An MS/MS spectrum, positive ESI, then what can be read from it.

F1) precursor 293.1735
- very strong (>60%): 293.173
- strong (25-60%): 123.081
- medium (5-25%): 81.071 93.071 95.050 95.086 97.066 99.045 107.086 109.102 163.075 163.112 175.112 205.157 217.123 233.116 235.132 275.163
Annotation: The ion is C15H26NaO4+. This ion alone may not settle the call. Estimated probability 0.98. Retention time: 13.9 min.
Annotated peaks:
  81.071: C6H9+
  93.071: C7H9+
  95.050: C6H7O+
  95.086: C7H11+
  97.066: C6H9O+
  99.045: C5H7O2+
  107.086: C8H11+
  109.102: C8H13+
  163.075: C8H12NaO2+
  163.112: C11H15O+
  175.112: C12H15O+
  205.157: C12H22NaO+ loss of C3H4O3
  233.116: C12H18NaO3+ loss of C3H8O
  235.132: C12H20NaO3+ loss of C3H6O
  275.163: C15H24NaO3+ loss of H2O
  293.173: C15H26NaO4+ precursor

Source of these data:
Source given for the study: C57BL/6
Acquired on: Q-Exactive
Study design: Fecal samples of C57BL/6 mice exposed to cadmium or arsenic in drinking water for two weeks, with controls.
Method: nanoLC Q-Exactive positive DDA
Data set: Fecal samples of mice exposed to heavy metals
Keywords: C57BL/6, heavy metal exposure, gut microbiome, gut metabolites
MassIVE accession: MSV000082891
